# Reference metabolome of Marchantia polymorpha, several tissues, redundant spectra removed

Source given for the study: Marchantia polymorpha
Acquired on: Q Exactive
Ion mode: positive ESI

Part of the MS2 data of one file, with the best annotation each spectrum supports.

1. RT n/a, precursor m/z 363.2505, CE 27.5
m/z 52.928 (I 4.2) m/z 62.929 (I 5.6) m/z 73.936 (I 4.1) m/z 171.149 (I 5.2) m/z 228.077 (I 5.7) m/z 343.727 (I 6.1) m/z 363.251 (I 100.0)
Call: No annotation.

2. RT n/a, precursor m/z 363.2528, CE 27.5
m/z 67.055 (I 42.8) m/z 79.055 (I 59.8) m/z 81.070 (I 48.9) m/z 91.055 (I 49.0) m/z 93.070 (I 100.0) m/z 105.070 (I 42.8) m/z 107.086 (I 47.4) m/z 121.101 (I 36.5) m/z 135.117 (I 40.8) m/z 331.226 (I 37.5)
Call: Composition C22H35O4+; not identified further. Confidence 1.00.
Annotated peaks: 67.055: C5H7+; 79.055: C6H7+; 81.070: C6H9+; 91.055: C7H7+; 93.070: C7H9+; 105.070: C8H9+; 107.086: C8H11+; 121.101: C9H13+; 135.117: C10H15+

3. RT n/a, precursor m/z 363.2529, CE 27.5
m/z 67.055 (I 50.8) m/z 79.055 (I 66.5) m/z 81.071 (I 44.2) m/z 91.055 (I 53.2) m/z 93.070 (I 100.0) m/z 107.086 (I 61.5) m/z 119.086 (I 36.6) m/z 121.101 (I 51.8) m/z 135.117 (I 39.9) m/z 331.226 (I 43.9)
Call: Composition C22H35O4+; not identified further. Confidence 1.00.
Annotated peaks: 67.055: C5H7+; 79.055: C6H7+; 81.071: C6H9+; 91.055: C7H7+; 93.070: C7H9+; 107.086: C8H11+; 119.086: C9H11+; 121.101: C9H13+; 135.117: C10H15+

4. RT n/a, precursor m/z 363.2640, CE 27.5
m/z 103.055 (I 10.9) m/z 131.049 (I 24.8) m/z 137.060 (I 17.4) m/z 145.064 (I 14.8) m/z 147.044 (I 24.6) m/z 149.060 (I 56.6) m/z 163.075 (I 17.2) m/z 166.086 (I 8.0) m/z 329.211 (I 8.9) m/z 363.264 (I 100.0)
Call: Composition C21H35N2O3+; not identified further. Confidence 0.98.
Annotated peaks: 103.055: C8H7+; 131.049: C9H7O+; 137.060: C8H9O2+; 145.064: C10H9O+; 147.044: C9H7O2+; 149.060: C9H9O2+; 163.075: C10H11O2+; 166.086: C9H12NO2+; 363.264: C21H35N2O3+ precursor

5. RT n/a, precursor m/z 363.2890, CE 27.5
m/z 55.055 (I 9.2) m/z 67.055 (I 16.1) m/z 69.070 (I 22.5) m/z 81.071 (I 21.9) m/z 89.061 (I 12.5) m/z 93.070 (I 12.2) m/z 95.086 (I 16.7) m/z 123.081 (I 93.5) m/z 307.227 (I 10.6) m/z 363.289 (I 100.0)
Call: Composition C23H39O3+; not identified further. Confidence 0.99.
Annotated peaks: 55.055: C4H7+; 67.055: C5H7+; 69.070: C5H9+; 81.071: C6H9+; 93.070: C7H9+; 95.086: C7H11+; 123.081: C8H11O+; 307.227: C19H31O3+; 363.289: C23H39O3+ precursor
Candidates for C23H38O3 [M+H]+, with the chance of each: methyl 11-(3,4-dimethyl-5-pentylfuran-2-yl)undec-10-enoate, CCCCCc1oc(C=CCCCCCCCCC(=O)OC)c(C)c1C (0.29); none of these (0.71)

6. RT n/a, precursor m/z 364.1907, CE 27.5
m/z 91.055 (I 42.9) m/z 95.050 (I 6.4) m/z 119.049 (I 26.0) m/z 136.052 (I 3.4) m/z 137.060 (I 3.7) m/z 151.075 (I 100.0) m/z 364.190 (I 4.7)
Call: Best ion formula, uncertain: C23H26NO3+. Confidence 0.64.
Annotated peaks: 91.055: C7H7+; 95.050: C6H7O+; 119.049: C8H7O+; 151.075: C9H11O2+; 364.190: C23H26NO3+ precursor

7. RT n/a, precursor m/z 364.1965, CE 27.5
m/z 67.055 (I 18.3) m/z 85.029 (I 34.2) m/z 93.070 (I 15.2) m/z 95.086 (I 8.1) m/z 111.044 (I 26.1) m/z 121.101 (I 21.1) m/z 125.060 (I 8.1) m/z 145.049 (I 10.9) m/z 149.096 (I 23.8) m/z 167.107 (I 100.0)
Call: Composition C16H30NO8+; not identified further. Confidence 1.00.
Annotated peaks: 67.055: C5H7+; 85.029: C4H5O2+; 93.070: C7H9+; 95.086: C7H11+; 111.044: C6H7O2+; 121.101: C9H13+; 125.060: C7H9O2+; 145.049: C6H9O4+; 149.096: C10H13O+; 167.107: C10H15O2+

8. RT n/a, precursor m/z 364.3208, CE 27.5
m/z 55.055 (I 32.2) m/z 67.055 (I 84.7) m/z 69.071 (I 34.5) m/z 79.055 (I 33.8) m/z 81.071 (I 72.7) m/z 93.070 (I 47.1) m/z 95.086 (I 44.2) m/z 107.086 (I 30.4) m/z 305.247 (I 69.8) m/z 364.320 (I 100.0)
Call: Ion C23H42NO2+, likely [M]+ of C23H42NO2; structure open. Confidence 0.94.
Annotated peaks: 55.055: C4H7+; 67.055: C5H7+; 69.071: C5H9+; 79.055: C6H7+; 81.071: C6H9+; 93.070: C7H9+; 95.086: C7H11+; 107.086: C8H11+; 364.320: C23H42NO2+ precursor

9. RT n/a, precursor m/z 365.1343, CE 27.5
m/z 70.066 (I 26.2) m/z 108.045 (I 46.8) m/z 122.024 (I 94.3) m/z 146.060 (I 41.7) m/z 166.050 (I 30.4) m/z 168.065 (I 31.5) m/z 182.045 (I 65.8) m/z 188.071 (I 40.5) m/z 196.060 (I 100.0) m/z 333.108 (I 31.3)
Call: Best formula C17H20N2O7 as [M+H]+; not identified further.
Annotated peaks: 70.066: C4H8N+; 108.045: C6H6NO+; 122.024: C6H4NO2+; 146.060: C9H8NO+; 166.050: C8H8NO3+; 168.065: C8H10NO3+; 182.045: C8H8NO4+; 188.071: C11H10NO2+; 196.060: C9H10NO4+; 333.108: C16H17N2O6+

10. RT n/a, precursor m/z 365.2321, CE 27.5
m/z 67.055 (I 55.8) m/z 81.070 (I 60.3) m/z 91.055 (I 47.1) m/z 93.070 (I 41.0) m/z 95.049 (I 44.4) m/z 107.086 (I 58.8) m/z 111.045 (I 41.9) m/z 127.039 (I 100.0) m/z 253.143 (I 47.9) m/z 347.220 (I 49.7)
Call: Composition C21H33O5+; not identified further. Confidence 0.99.
Annotated peaks: 67.055: C5H7+; 81.070: C6H9+; 91.055: C7H7+; 93.070: C7H9+; 95.049: C6H7O+; 107.086: C8H11+; 111.045: C6H7O2+; 127.039: C6H7O3+; 253.143: C14H21O4+

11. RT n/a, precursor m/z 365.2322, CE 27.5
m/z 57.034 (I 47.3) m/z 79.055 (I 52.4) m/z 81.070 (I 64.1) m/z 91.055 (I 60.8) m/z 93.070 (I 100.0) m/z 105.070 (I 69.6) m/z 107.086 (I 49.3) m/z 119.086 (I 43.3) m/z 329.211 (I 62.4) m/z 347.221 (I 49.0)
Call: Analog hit: PGB1 | CCCCCC(O)C=CC1=C(CCCCCCC(=O)O)C(=O)CC1 | [M+H]+ | delta +27.9949 | +CO. Ion C21H33O5+, neutral C21H32O5. The scaffold is a hypothesis.
Annotated peaks: 79.055: C6H7+; 81.070: C6H9+; 91.055: C7H7+; 93.070: C7H9+; 105.070: C8H9+; 107.086: C8H11+; 119.086: C9H11+

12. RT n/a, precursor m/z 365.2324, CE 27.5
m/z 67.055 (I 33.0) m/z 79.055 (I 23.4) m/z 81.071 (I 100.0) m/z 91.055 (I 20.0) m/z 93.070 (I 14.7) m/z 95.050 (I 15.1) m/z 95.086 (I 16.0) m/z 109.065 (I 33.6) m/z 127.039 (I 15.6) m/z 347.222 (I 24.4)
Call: Composition C21H33O5+; not identified further. Confidence 1.00.
Annotated peaks: 67.055: C5H7+; 79.055: C6H7+; 81.071: C6H9+; 91.055: C7H7+; 93.070: C7H9+; 95.050: C6H7O+; 95.086: C7H11+; 109.065: C7H9O+; 127.039: C6H7O3+; 347.222: C21H31O4+

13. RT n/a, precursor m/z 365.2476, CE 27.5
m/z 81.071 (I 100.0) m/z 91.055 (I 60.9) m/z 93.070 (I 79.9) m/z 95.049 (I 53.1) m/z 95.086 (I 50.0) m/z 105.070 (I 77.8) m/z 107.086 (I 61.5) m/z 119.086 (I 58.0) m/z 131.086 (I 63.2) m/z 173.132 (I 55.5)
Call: Composition C25H33O2+; not identified further. Confidence 1.00.
Annotated peaks: 81.071: C6H9+; 91.055: C7H7+; 93.070: C7H9+; 95.049: C6H7O+; 95.086: C7H11+; 105.070: C8H9+; 107.086: C8H11+; 119.086: C9H11+; 131.086: C10H11+; 173.132: C13H17+

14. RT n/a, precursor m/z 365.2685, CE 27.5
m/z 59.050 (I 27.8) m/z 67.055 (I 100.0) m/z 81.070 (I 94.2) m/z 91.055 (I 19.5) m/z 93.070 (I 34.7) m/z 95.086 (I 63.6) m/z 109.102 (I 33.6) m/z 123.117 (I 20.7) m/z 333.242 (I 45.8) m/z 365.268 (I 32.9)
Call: Composition C22H37O4+; not identified further. Confidence 0.99.
Annotated peaks: 59.050: C3H7O+; 67.055: C5H7+; 81.070: C6H9+; 91.055: C7H7+; 93.070: C7H9+; 95.086: C7H11+; 109.102: C8H13+; 123.117: C9H15+; 333.242: C21H33O3+; 365.268: C22H37O4+ precursor

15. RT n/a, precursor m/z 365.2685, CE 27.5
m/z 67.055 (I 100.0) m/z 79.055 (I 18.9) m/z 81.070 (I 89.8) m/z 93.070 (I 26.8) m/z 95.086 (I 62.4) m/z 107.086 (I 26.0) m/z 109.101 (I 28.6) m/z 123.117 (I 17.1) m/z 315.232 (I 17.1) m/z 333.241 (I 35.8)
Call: Composition C22H37O4+; not identified further. Confidence 0.99.
Annotated peaks: 67.055: C5H7+; 79.055: C6H7+; 81.070: C6H9+; 93.070: C7H9+; 95.086: C7H11+; 107.086: C8H11+; 109.101: C8H13+; 123.117: C9H15+; 315.232: C21H31O2+

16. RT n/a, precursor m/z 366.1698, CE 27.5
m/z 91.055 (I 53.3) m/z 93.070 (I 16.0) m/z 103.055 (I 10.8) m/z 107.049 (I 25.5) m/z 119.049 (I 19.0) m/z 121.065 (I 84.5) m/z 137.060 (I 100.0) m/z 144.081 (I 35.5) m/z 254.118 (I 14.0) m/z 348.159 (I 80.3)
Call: Composition C22H24NO4+; not identified further. Confidence 0.99.
Annotated peaks: 91.055: C7H7+; 93.070: C7H9+; 103.055: C8H7+; 107.049: C7H7O+; 119.049: C8H7O+; 121.065: C8H9O+; 137.060: C8H9O2+; 144.081: C10H10N+; 254.118: C16H16NO2+

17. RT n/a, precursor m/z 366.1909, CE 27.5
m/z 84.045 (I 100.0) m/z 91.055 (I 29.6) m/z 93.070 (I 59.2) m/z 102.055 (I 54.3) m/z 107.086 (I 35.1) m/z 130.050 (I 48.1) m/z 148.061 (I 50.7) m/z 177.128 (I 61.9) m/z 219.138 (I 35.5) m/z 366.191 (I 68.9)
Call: Composition C19H28NO6+; not identified further. Class: Carboxylic acids and derivatives. Confidence 1.00.
Annotated peaks: 84.045: C4H6NO+; 91.055: C7H7+; 93.070: C7H9+; 102.055: C4H8NO2+; 107.086: C8H11+; 130.050: C5H8NO3+; 148.061: C5H10NO4+; 177.128: C12H17O+; 219.138: C14H19O2+; 366.191: C19H28NO6+ precursor

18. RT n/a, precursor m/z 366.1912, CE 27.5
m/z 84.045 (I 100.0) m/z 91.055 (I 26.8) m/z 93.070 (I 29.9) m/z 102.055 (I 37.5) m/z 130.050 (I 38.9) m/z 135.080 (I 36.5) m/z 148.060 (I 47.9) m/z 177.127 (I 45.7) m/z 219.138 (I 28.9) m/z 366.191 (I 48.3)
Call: Composition C19H28NO6+; not identified further. Class: Carboxylic acids and derivatives. Confidence 1.00.
Annotated peaks: 84.045: C4H6NO+; 91.055: C7H7+; 93.070: C7H9+; 102.055: C4H8NO2+; 130.050: C5H8NO3+; 135.080: C9H11O+; 148.060: C5H10NO4+; 177.127: C12H17O+; 219.138: C14H19O2+; 366.191: C19H28NO6+ precursor

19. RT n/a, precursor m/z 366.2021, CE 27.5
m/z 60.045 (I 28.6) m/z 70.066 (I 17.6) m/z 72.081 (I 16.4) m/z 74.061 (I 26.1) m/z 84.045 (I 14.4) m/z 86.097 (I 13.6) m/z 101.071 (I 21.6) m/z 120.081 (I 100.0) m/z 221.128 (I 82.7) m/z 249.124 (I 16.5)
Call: Ion C18H28N3O5+, likely [M+H]+ of C18H27N3O5; structure open. Confidence 0.91.
Annotated peaks: 60.045: C2H6NO+; 70.066: C4H8N+; 72.081: C4H10N+; 74.061: C3H8NO+; 84.045: C4H6NO+; 86.097: C5H12N+; 101.071: C4H9N2O+; 120.081: C8H10N+; 221.128: C12H17N2O2+; 249.124: C13H17N2O3+
Candidates for C18H27N3O5 [M+H]+, with the chance of each: Thr-Phe-Val, CC(C)C(NC(=O)C(Cc1ccccc1)NC(=O)C(N)C(C)O)C(=O)O (0.07); CNC(CO)C(=O)NC(Cc1ccccc1)C(=O)NC(C(=O)O)C(C)C (in silico) (0.05); CC(C)C(NC(=O)C(Cc1ccccc1)NC(=O)C(N)CCO)C(=O)O (in silico) (0.05); none of these (0.83)

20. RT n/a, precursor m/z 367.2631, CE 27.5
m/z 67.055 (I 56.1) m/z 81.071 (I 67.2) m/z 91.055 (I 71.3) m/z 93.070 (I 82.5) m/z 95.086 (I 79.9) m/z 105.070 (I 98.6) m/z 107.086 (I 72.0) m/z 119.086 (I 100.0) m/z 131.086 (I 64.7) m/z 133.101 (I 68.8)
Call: Composition C25H35O2+; not identified further. Confidence 0.99.
Annotated peaks: 67.055: C5H7+; 81.071: C6H9+; 91.055: C7H7+; 93.070: C7H9+; 95.086: C7H11+; 105.070: C8H9+; 107.086: C8H11+; 119.086: C9H11+; 131.086: C10H11+; 133.101: C10H13+

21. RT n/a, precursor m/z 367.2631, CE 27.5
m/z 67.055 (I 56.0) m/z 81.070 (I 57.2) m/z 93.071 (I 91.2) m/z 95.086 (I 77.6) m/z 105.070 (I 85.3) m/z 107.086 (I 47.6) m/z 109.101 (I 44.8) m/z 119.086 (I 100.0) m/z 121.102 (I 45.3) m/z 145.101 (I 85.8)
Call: Composition C25H35O2+; not identified further. Confidence 0.99.
Annotated peaks: 67.055: C5H7+; 81.070: C6H9+; 93.071: C7H9+; 95.086: C7H11+; 105.070: C8H9+; 107.086: C8H11+; 109.101: C8H13+; 119.086: C9H11+; 121.102: C9H13+; 145.101: C11H13+

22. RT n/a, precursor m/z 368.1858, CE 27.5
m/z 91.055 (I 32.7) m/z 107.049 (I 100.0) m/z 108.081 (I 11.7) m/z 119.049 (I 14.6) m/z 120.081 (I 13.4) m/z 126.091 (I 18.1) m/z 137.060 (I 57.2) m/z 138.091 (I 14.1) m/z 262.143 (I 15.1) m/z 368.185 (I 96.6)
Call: Composition C22H26NO4+; not identified further. Confidence 0.94.
Annotated peaks: 91.055: C7H7+; 107.049: C7H7O+; 108.081: C7H10N+; 119.049: C8H7O+; 120.081: C8H10N+; 126.091: C7H12NO+; 137.060: C8H9O2+; 138.091: C8H12NO+; 368.185: C22H26NO4+ precursor

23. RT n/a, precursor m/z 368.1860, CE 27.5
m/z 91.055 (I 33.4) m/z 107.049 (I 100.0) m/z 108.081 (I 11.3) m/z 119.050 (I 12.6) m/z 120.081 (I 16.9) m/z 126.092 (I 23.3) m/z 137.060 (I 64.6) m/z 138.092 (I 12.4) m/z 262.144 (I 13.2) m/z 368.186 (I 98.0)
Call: Composition C22H26NO4+; not identified further. Confidence 0.94.
Annotated peaks: 91.055: C7H7+; 107.049: C7H7O+; 108.081: C7H10N+; 119.050: C8H7O+; 120.081: C8H10N+; 126.092: C7H12NO+; 137.060: C8H9O2+; 138.092: C8H12NO+; 262.144: C15H20NO3+; 368.186: C22H26NO4+ precursor

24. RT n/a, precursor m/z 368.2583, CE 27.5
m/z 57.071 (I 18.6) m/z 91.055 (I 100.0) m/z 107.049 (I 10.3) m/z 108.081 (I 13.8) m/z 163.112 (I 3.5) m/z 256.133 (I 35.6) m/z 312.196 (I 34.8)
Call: Ion C24H34NO2+, likely [M+H]+ of C24H33NO2; structure open. Confidence 0.99.
Annotated peaks: 57.071: C4H9+; 91.055: C7H7+; 107.049: C7H7O+; 108.081: C7H10N+
Candidates for C24H33NO2 [M+H]+, with the chance of each: N-benzyl-3-(3,5-ditert-butyl-4-hydroxyphenyl)propanamide, CC(C)(C)c1cc(CCC(=O)NCc2ccccc2)cc(C(C)(C)C)c1O (0.48); none of these (0.52)

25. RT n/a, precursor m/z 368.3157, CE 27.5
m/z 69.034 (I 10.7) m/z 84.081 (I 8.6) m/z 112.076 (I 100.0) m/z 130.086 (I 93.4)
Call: Composition C22H42NO3+; not identified further. Confidence 1.00.
Annotated peaks: 69.034: C4H5O+; 84.081: C5H10N+; 112.076: C6H10NO+; 130.086: C6H12NO2+
Candidates for C22H41NO3 [M+H]+, with the chance of each: 1-hexadecanoylpiperidine-4-carboxylic acid, CCCCCCCCCCCCCCCC(=O)N1CCC(C(=O)O)CC1 (0.19); CCCCCCCCCCCCCCCC(=O)NC1CCC(C(=O)O)C1 (in silico) (0.11); none of these (0.70)

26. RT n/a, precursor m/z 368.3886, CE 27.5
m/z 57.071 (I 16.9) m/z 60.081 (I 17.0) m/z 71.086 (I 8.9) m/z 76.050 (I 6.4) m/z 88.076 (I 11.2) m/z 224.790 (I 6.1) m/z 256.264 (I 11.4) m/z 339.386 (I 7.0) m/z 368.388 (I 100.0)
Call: Composition C24H50NO+; not identified further. Class: Fatty Acyls. Confidence 0.98.
Annotated peaks: 57.071: C4H9+; 60.081: C3H10N+; 71.086: C5H11+; 88.076: C4H10NO+; 256.264: C16H34NO+; 368.388: C24H50NO+ precursor
Candidates for C24H49NO [M+H]+, with the chance of each: N-octylhexadecanamide, CCCCCCCCCCCCCCCC(=O)NCCCCCCCC (0.44); none of these (0.56)

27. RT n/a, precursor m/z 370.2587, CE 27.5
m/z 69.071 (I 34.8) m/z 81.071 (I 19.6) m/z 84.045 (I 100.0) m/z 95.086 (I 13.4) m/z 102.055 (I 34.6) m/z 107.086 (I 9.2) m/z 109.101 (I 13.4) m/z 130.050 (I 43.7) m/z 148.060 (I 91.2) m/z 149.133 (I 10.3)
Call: Ion C20H36NO5+, likely [M+H]+ of C20H35NO5; structure open. Class: Carboxylic acids and derivatives. Confidence 0.94.
Annotated peaks: 69.071: C5H9+; 81.071: C6H9+; 84.045: C4H6NO+; 95.086: C7H11+; 102.055: C4H8NO2+; 107.086: C8H11+; 109.101: C8H13+; 130.050: C5H8NO3+; 148.060: C5H10NO4+; 149.133: C11H17+

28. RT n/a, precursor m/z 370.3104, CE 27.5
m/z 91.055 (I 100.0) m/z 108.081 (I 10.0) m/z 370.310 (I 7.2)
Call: Composition C25H40NO+; not identified further. Confidence 1.00.
Annotated peaks: 91.055: C7H7+; 108.081: C7H10N+; 370.310: C25H40NO+ precursor

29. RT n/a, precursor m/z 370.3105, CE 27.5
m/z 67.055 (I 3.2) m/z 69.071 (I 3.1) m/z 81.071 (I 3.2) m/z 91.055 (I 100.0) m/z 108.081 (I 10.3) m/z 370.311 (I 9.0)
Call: Composition C25H40NO+; not identified further. Confidence 1.00.
Annotated peaks: 91.055: C7H7+; 108.081: C7H10N+; 370.311: C25H40NO+ precursor

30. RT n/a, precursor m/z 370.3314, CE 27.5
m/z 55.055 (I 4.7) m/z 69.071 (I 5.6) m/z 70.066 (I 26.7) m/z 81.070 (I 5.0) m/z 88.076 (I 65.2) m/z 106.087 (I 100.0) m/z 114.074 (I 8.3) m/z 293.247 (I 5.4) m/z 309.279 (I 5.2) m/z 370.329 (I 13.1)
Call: Tentative: FA 18:1 amide of diethanolamine (C22H43NO3, [M+H]+).
Annotated peaks: 70.066: C4H8N+; 88.076: C4H10NO+; 106.087: C4H12NO2+; 309.279: C20H37O2+; 370.329: C22H44NO3+ precursor
